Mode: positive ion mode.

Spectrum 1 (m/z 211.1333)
151.1116;100% "C10H15O+ loss of C2H4O2", 93.0703;89% "C7H9+", 95.0495;47% "C6H7O+", 81.0704;39% "C6H9+", 107.0858;37% "C8H11+", 79.0548;32% "C6H7+", 109.1014;31% "C8H13+", 133.1012;30%, 91.0546;22% "C7H7+", 105.0702;17% "C8H9+", 123.0805;16% "C8H11O+ loss of C4H8O2", 109.0650;15% "C7H9O+", 152.1151;13%, 211.1356;11% "C12H19O3+ precursor", 85.0652;11% "C5H9O+", 95.0860;10% "C7H11+", 123.1170;8% "C9H15+ loss of C3H4O3", 97.0651;8% "C6H9O+", 94.0736;8%, 171.0112;8%, 83.0497;7% "C5H7O+", 134.1045;5%, 135.1185;4% "C10H15+ loss of C2H4O3", 108.0902;4%, 111.0806;4%, 177.0022;4%, 110.1049;4%, 121.1026;4%.
Call: Ion formula C12H19O3+; adduct and structure open. (p = 1.00). RT = 3.8 min

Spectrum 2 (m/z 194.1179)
194.1174;100% "C11H16NO2+ precursor", 135.0440;51% "C8H7O2+ loss of C3H9N", 89.0602;14%, 149.0232;10%, 113.9638;6%, 150.0267;5%, 135.1168;5% "C10H15+ loss of CHNO2", 136.0474;5%, 93.0703;4% "C7H9+", 107.0858;4% "C8H11+ loss of C3H5NO2", 107.0495;3% "C7H7O+ loss of C4H9NO", 131.9743;3%, 133.0857;3%, 135.0802;2% "C9H11O+ loss of C2H5NO", 177.1274;2%, 81.0704;2% "C6H9+", 119.0858;2% "C9H11+ loss of C2H5NO2", 133.0652;2% "C9H9O+ loss of C2H7NO", 95.0860;2% "C7H11+ loss of C4H5NO2", 172.9546;2%, 137.0975;2%, 149.1340;2%, 79.0554;2%, 109.9599;2%, 121.1025;2%, 133.1026;2%, 95.0505;1%, 105.0712;1%.
Call: Ion formula C11H16NO2+; adduct and structure open. (p = 0.99). RT = 3.7 min

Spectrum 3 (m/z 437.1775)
377.1566;100% "C18H26NaO7+ loss of C2H4O2", 235.1326;62%, 437.1778;61% "C20H30NaO9+ precursor", 379.1719;43%, 119.0856;40% "C9H11+", 317.1357;32%, 175.1116;29%, 378.1599;25%, 91.0546;22% "C7H7+", 319.1512;17%, 133.1011;12%, 236.1359;12%, 159.1168;8% "C12H15+", 105.0702;8% "C8H9+", 318.1389;7%, 131.0855;7% "C10H11+", 117.0700;6% "C9H9+", 120.0889;5%, 177.1272;5%, 176.1150;5%, 135.1168;5% "C10H15+", 161.1327;4% "C12H17+", 81.0704;4% "C6H9+", 98.9845;4%, 93.0702;4%, 107.0858;4%, 147.0804;4%, 259.1302;4%.
Call: C20H30NaO9+; most likely C20H30O9 as [M+Na]+. No structure assigned. (p = 0.97). RT = 3.9 min.
Chance of each structure for C20H30O9 [M+Na]+: C=C(CCOC(C)=O)CC1CC(OC(C)=O)C(OC(C)=O)C(CCOC(C)=O)O1 0.11; CC(=O)OC(C)CC(CC(CC1CC2CC(CC(=O)O2)O1)OC(C)=O)OC(C)=O (in silico) 0.09; CC(=O)OC(C)CC(CC(CC1CC(OC(C)=O)C=CO1)OC(C)=O)OC(C)=O (in silico) 0.05; C=CC(CC(COC(C)=O)OC(C)=O)OC(C=C)CC(COC(C)=O)OC(C)=O 0.04; other 0.71

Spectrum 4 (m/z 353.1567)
353.1566;100% "C16H26NaO7+ precursor", 293.1355;61% "C14H22NaO5+ loss of C2H4O2", 151.1116;41% "C10H15O+", 93.0703;29% "C7H9+", 233.1145;24% "C12H18NaO3+", 95.0495;13% "C6H7O+", 294.1389;12%, 133.1011;11%, 235.1327;9%, 117.0700;9% "C9H9+", 175.1116;8%, 211.1325;8%, 109.1014;6% "C8H13+", 173.0935;6% "C10H14NaO+", 152.1150;6%, 107.0858;5% "C8H11+", 234.1178;4%, 131.0854;3% "C10H11+", 91.0546;3% "C7H7+", 105.0702;3% "C8H9+", 79.0547;3% "C6H7+", 81.0704;3% "C6H9+", 94.0735;2%, 157.1011;2%, 129.0699;2%, 142.0777;1%, 109.0650;1%, 295.1447;1%.
Call: C16H26NaO7+; most likely C16H26O7 as [M+Na]+. No structure assigned. (p = 0.99). RT = 3.9 min

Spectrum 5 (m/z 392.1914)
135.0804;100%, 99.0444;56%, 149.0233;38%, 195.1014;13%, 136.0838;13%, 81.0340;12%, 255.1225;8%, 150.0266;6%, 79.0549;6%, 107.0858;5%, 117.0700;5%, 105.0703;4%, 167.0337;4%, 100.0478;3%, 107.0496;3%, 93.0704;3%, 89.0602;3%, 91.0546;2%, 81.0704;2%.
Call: Not annotated. RT = 3.5 min

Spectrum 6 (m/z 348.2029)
93.0703;100% "C7H9+", 151.1116;51% "C10H15O+", 211.1326;49% "C12H19O3+", 133.1012;48%, 97.0652;23% "C6H9O+", 91.0547;22% "C7H7+", 107.0858;13% "C8H11+", 271.1538;12% "C14H23O5+ loss of C2H7NO2", 105.0702;9% "C8H9+", 212.1360;9%, 81.0704;8% "C6H9+", 152.1149;7%, 134.1045;6%, 109.1015;6% "C8H13+", 213.1486;6% "C12H21O3+", 79.0547;5% "C6H7+", 94.0736;5%, 273.1332;5% "C13H21O6+ loss of C3H9NO", 135.1166;5% "C10H15+", 95.0495;4%, 95.0859;4%, 153.0909;3%, 153.1276;3%, 121.0649;3%, 272.1572;3%, 109.0650;2%, 213.1131;2%, 85.0652;2%.
Call: C16H30NO7+; most likely C16H26O7 as [M+NH4]+. No structure assigned. (p = 0.99). RT = 3.6 min

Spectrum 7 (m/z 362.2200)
105.0702;100% "C8H9+", 165.1273;57% "C11H17O+", 123.0805;48% "C8H11O+", 225.1482;34% "C13H21O3+", 147.1167;30% "C11H15+", 107.0858;28% "C8H11+", 285.1688;27% "C15H25O5+ loss of C2H7NO2", 95.0859;25% "C7H11+", 81.0704;25% "C6H9+", 79.0548;21% "C6H7+", 93.0703;15% "C7H9+", 123.1169;14% "C9H15+", 183.1015;14% "C10H15O3+", 85.0653;12% "C5H9O+", 121.1013;11% "C9H13+", 106.0735;11%, 99.0808;10% "C6H11O+", 166.1306;9%, 119.0856;8% "C9H11+", 286.1719;6%, 149.1324;6% "C11H17+", 226.1513;6%, 91.0546;6% "C7H7+", 225.1143;6%, 124.0839;5%, 285.1333;5% "C14H21O6+ loss of C3H11NO", 148.1200;5%, 165.0909;4% "C10H13O2+".
Call: C17H32NO7+; most likely C17H28O7 as [M+NH4]+. No structure assigned. (p = 0.98). RT = 3.9 min

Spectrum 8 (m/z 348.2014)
151.1116;100% "C10H15O+", 93.0703;48% "C7H9+", 211.1326;35% "C12H19O3+", 133.1011;16%, 95.0495;15% "C6H7O+", 152.1149;14%, 109.1014;12% "C8H13+", 107.0858;12% "C8H11+", 212.1360;6%, 79.0547;5% "C6H7+", 81.0704;5% "C6H9+", 94.0735;4%, 123.1169;3%, 109.0649;3%, 91.0546;2%, 105.0702;2%, 134.1043;2%.
Call: C16H30NO7+; most likely C16H26O7 as [M+NH4]+. No structure assigned. (p = 0.97). RT = 3.9 min

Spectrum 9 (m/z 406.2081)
149.0960;100% "C10H13O+", 131.0855;30% "C10H11+", 107.0858;19% "C8H11+", 269.1379;18% "C14H21O5+", 209.1169;14% "C12H17O3+", 150.0993;14%, 79.0548;10% "C6H7+", 105.0701;6% "C8H9+", 95.0495;6% "C6H7O+", 167.1065;5% "C10H15O2+", 91.0546;4% "C7H7+", 132.0888;4%, 93.0703;4%, 270.1412;3%, 121.1013;3%, 133.1011;3%, 89.0602;2%, 210.1202;2%.
Call: C18H32NO9+; most likely C18H28O9 as [M+NH4]+. No structure assigned. (p = 0.98). RT = 3.6 min.
Chance of each structure for C18H28O9 [M+NH4]+: CC(=O)OCC(OC(C)=O)C1(C)CCC(C(C)(COC(C)=O)OC(C)=O)O1 0.11; other 0.89

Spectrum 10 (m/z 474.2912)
87.0445;100% "C4H7O2+", 89.0602;28% "C4H9O2+", 133.0859;20%, 177.1120;6%, 88.0478;5%, 457.2635;4%, 131.0703;4%, 219.1225;3%, 113.0599;3%, 103.0393;2%.
Call: C20H44NO11+; most likely C20H40O11 as [M+NH4]+. No structure assigned. Likely class: Organooxygen compounds. (p = 1.00). RT = 2.5 min.
Chance of each structure for C20H40O11 [M+NH4]+: CC(=O)OCCOCCOCCOCCOCCOCCOCCOCCOCCO (in silico) 0.23; other 0.77

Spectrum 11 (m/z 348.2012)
151.1117;100% "C10H15O+", 93.0704;29% "C7H9+", 211.1327;27% "C12H19O3+", 109.1015;17% "C8H13+", 152.1150;12%, 133.1012;12%, 107.0859;11% "C8H11+", 95.0496;9% "C6H7O+", 81.0705;6% "C6H9+", 169.1221;5% "C10H17O2+", 212.1361;5%, 79.0548;4%, 115.0756;3%, 123.1170;3%, 271.1539;3%, 94.0737;3%, 105.0703;3%, 109.0650;2%.
Call: C16H30NO7+; most likely C16H26O7 as [M+NH4]+. No structure assigned. (p = 0.99). RT = 4.0 min

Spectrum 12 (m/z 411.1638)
411.1619;100% "C18H28NaO9+ precursor", 351.1410;60% "C16H24NaO7+ loss of C2H4O2", 291.1200;31%, 199.1327;27%, 131.0855;24% "C10H11+", 149.0960;24% "C10H13O+", 352.1441;15%, 107.0858;11% "C8H11+", 231.0990;10% "C12H16NaO3+", 95.0495;8% "C6H7O+", 89.0602;7% "C4H9O2+", 292.1234;7%, 200.1360;6%, 79.0548;5% "C6H7+", 105.0702;5% "C8H9+", 133.0860;4%, 91.0546;4% "C7H7+", 132.0887;4%, 353.1534;4%, 150.0994;4%, 87.0445;3% "C4H7O2+", 209.1169;2%, 109.1015;2%, 81.0706;2%, 171.0775;2%, 93.0703;2%, 121.1013;2%, 121.0650;2%.
Call: C18H28NaO9+; most likely C18H28O9 as [M+Na]+. No structure assigned. (p = 0.96). RT = 3.5 min.
Chance of each structure for C18H28O9 [M+Na]+: CC(=O)OCC(OC(C)=O)C1(C)CCC(C(C)(COC(C)=O)OC(C)=O)O1 0.09; CC(=O)OCC(C)C(OC(C)=O)C1OC(OC(C)=O)CC(OC(C)=O)C1C 0.03; other 0.88

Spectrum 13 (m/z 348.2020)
93.0703;100% "C7H9+", 211.1327;98% "C12H19O3+", 151.1116;92% "C10H15O+", 133.1012;68%, 173.1171;48% "C9H17O3+", 109.1014;46% "C8H13+", 107.0858;42% "C8H11+", 81.0704;33% "C6H9+", 79.0548;24% "C6H7+", 271.1535;19% "C14H23O5+ loss of C2H7NO2", 91.0547;18% "C7H7+", 95.0859;18% "C7H11+", 155.1065;17% "C9H15O2+", 212.1360;17%, 135.1168;16% "C10H15+", 105.0702;16% "C8H9+", 277.2159;15%, 169.1222;12% "C10H17O2+", 195.1378;12% "C12H19O2+", 152.1149;11%, 134.1046;9%, 213.1492;9% "C12H21O3+", 97.0652;9% "C6H9O+", 149.1324;8% "C11H17+", 94.0736;8%, 189.1120;8% "C9H17O4+", 111.0807;8% "C7H11O+", 85.0653;7% "C5H9O+".
Call: C16H30NO7+; most likely C16H26O7 as [M+NH4]+. No structure assigned. (p = 0.96). RT = 3.8 min

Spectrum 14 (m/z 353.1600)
353.1562;100% "C16H26NaO7+ precursor", 293.1354;51% "C14H22NaO5+ loss of C2H4O2", 93.0703;27% "C7H9+", 133.1011;12%, 151.1117;9% "C10H15O+", 294.1393;8%, 233.1145;8% "C12H18NaO3+", 107.0858;7% "C8H11+", 135.1169;7% "C10H15+", 79.0548;7% "C6H7+", 295.1503;6% "C14H24NaO5+ loss of C2H2O2", 101.0601;6% "C5H9O2+", 91.0547;6% "C7H7+", 81.0704;6% "C6H9+", 295.1146;4% "C13H20NaO6+ loss of C3H6O", 109.1015;4% "C8H13+", 97.0652;4% "C6H9O+", 95.0859;3% "C7H11+", 89.0601;3% "C4H9O2+", 211.1322;3%, 105.0702;3% "C8H9+", 115.0757;3% "C6H11O2+", 185.0268;3%, 87.0446;3% "C4H7O2+", 94.0736;3%, 230.1396;3%, 131.0854;2%, 152.1154;2%.
Call: C16H26NaO7+; most likely C16H26O7 as [M+Na]+. No structure assigned. (p = 0.91). RT = 3.6 min

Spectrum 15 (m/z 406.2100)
149.0960;100% "C10H13O+", 209.1171;55% "C12H17O3+", 131.0855;34% "C10H11+", 107.0858;27% "C8H11+", 269.1380;20% "C14H21O5+", 167.1067;18% "C10H15O2+", 89.0602;16% "C4H9O2+", 133.1012;13%, 105.0702;13% "C8H9+", 150.0993;13%, 79.0548;12% "C6H7+", 93.0703;12% "C7H9+", 91.0547;12% "C7H7+", 121.1014;11% "C9H13+", 133.0860;11%, 83.0497;9% "C5H7O+", 227.1277;9% "C12H19O4+", 109.1014;8% "C8H13+", 81.0705;8% "C6H9+", 113.0601;8% "C6H9O2+", 125.0963;8% "C8H13O+", 210.1205;8%, 95.0859;8% "C7H11+", 95.0496;7% "C6H7O+", 81.0340;7% "C5H5O+", 127.0755;6% "C7H11O2+", 119.0857;6% "C9H11+", 329.1602;6% "C16H25O7+ loss of C2H7NO2".
Call: C18H32NO9+; most likely C18H28O9 as [M+NH4]+. No structure assigned. (p = 0.93). RT = 3.8 min

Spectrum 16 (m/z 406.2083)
149.0960;100% "C10H13O+", 131.0855;92% "C10H11+", 107.0858;31% "C8H11+", 269.1379;23% "C14H21O5+", 95.0495;20% "C6H7O+", 209.1170;15% "C12H17O3+", 150.0993;14%, 105.0702;13% "C8H9+", 132.0888;13%, 91.0547;9% "C7H7+", 79.0548;6% "C6H7+", 270.1413;5%, 121.1013;4% "C9H13+", 93.0703;4%, 108.0891;3%, 121.0649;3%, 210.1205;3%, 167.1065;2%, 89.0603;2%.
Call: C18H32NO9+; most likely C18H28O9 as [M+NH4]+. No structure assigned. (p = 0.97). RT = 3.5 min.
Chance of each structure for C18H28O9 [M+NH4]+: CC(=O)OCC(OC(C)=O)C1(C)CCC(C(C)(COC(C)=O)OC(C)=O)O1 0.11; other 0.89

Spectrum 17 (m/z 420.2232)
283.1535;100% "C15H23O5+", 163.1115;98% "C11H15O+", 223.1326;70% "C13H19O3+", 145.1010;41% "C11H13+", 105.0701;30% "C8H9+", 121.1012;22% "C9H13+", 284.1568;21%, 93.0702;16% "C7H9+", 164.1149;14%, 224.1359;13%, 119.0856;12% "C9H11+", 135.1167;10% "C10H15+", 107.0857;8% "C8H11+", 181.1220;8% "C11H17O2+", 117.0700;8% "C9H9+", 121.0649;8% "C8H9O+", 91.0546;7% "C7H7+", 79.0547;6% "C6H7+", 343.1745;6% "C17H27O7+ loss of C2H7NO2", 146.1043;6%, 193.0494;5% "C10H9O4+", 83.0496;5% "C5H7O+", 81.0704;5% "C6H9+", 241.1428;4%, 135.0804;3%, 147.1168;3%, 109.0649;3%, 95.0495;3%.
Call: C19H34NO9+; most likely C19H30O9 as [M+NH4]+. No structure assigned. (p = 0.99). RT = 3.7 min.
Chance of each structure for C19H30O9 [M+NH4]+: CC(=O)OCC(OC(C)=O)C(OC(C)=O)C1OC(C)(C)CC(OC(C)=O)C1C 0.07; CCC(OC(C)=O)C(C)C1OC(OC(C)=O)(C(=O)OC)CC(OC(C)=O)C1C 0.03; other 0.90

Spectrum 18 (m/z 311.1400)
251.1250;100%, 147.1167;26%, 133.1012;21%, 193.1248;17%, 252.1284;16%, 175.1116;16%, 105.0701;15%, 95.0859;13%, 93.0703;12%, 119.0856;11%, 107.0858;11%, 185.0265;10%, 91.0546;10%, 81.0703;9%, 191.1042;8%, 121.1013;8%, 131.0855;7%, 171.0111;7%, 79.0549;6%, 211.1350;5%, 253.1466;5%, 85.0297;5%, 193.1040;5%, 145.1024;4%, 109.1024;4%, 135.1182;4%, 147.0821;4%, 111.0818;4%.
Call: No confident match or formula. RT = 3.9 min

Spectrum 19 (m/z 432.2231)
117.0701;100% "C9H9+", 175.1116;93% "C12H15O+", 95.0496;44% "C6H7O+", 133.1012;35%, 131.0855;34% "C10H11+", 235.1325;31% "C14H19O3+", 157.1011;27% "C12H13+", 89.0602;19% "C4H9O2+", 91.0547;18% "C7H7+", 105.0703;16% "C8H9+", 129.0699;14% "C10H9+", 176.1151;14%, 133.0861;11%, 295.1541;11% "C16H23O5+", 118.0734;10%, 93.0704;9% "C7H9+", 355.1750;9% "C18H27O7+ loss of C2H7NO2", 121.0650;8% "C8H9O+", 142.0777;8%, 159.1168;8% "C12H15+", 119.0857;8% "C9H11+", 79.0548;7% "C6H7+", 236.1359;7%, 109.0650;7% "C7H9O+", 147.0802;6% "C10H11O+", 147.1167;6% "C11H15+", 83.0497;6% "C5H7O+", 81.0704;6% "C6H9+".
Call: C20H34NO9+; most likely C20H30O9 as [M+NH4]+. No structure assigned. (p = 0.99). RT = 3.8 min

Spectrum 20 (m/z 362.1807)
123.0806;100% "C8H11O+", 183.1015;43% "C10H15O3+", 105.0702;22% "C8H9+", 81.0704;13% "C6H9+", 124.0839;11%, 95.0860;11% "C7H11+", 79.0548;7% "C6H7+", 95.0495;6% "C6H7O+", 184.1049;6%, 107.0857;6% "C8H11+", 165.0910;6% "C10H13O2+", 141.0909;5% "C8H13O2+", 121.1013;4%, 93.0702;4%, 167.1064;4%, 285.1333;3%, 227.1278;3%, 147.1168;3%, 167.1427;3%, 149.1325;3%, 119.0857;3%, 106.0734;3%, 243.1225;3%, 149.0960;2%, 225.1485;2%, 225.1129;2%, 85.0653;2%, 227.1628;2%.
Call: C16H28NO8+; most likely C16H24O8 as [M+NH4]+. No structure assigned. (p = 0.98). RT = 3.8 min

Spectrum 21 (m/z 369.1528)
369.1514;100% "C16H26NaO8+ precursor", 309.1304;48% "C14H22NaO6+ loss of C2H4O2", 249.1093;26% "C12H18NaO4+", 107.0858;12% "C8H11+", 149.0959;10% "C10H13O+", 310.1343;10%, 89.0602;7% "C4H9O2+", 189.0888;6% "C10H14NaO2+", 131.0856;6% "C10H11+", 121.1013;4% "C9H13+", 167.1065;4%, 250.1128;4%, 93.0703;3% "C7H9+", 133.0857;3%, 145.1012;3% "C11H13+", 191.1066;3%, 81.0704;3% "C6H9+", 101.0601;2% "C5H9O2+", 105.0700;2% "C8H9+", 227.1306;2% "C12H19O4+", 173.0966;2% "C12H13O+", 79.0548;2% "C6H7+", 133.1013;2%, 91.0555;2% "C7H7+", 87.0454;2%, 95.0868;2%, 150.1013;2%, 249.0859;2%.
Call: C16H26NaO8+; most likely C16H26O8 as [M+Na]+. No structure assigned. (p = 0.93). RT = 3.7 min

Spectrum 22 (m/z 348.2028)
93.0703;100% "C7H9+", 151.1117;73% "C10H15O+", 133.1012;71%, 211.1327;69% "C12H19O3+", 107.0858;31% "C8H11+", 91.0547;20% "C7H7+", 271.1536;20% "C14H23O5+ loss of C2H7NO2", 109.1015;19% "C8H13+", 135.1167;17% "C10H15+", 79.0548;16% "C6H7+", 105.0702;15% "C8H9+", 81.0704;15% "C6H9+", 95.0859;12% "C7H11+", 97.0652;12% "C6H9O+", 111.0808;12% "C7H11O+", 134.1046;10%, 212.1359;10%, 95.0496;10% "C6H7O+", 152.1150;9%, 169.1222;9% "C10H17O2+", 94.0736;8%, 153.0912;7% "C9H13O2+", 101.0600;7% "C5H9O2+", 153.1272;7% "C10H17O+", 149.0958;7% "C10H13O+", 121.1013;6% "C9H13+", 109.0652;5% "C7H9O+", 85.0654;5% "C5H9O+".
Call: C16H30NO7+; most likely C16H26O7 as [M+NH4]+. No structure assigned. (p = 0.98). RT = 3.7 min

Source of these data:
Species: Homo sapiens
Acquired on: Q Exactive
Preparation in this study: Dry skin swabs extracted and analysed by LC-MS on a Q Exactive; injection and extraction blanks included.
Run details: material: skin swab, left hip (dry swab); time: 6 days since placement; clinical group: post rupture
Title: Swabs from Forensics Body Decomposition Project
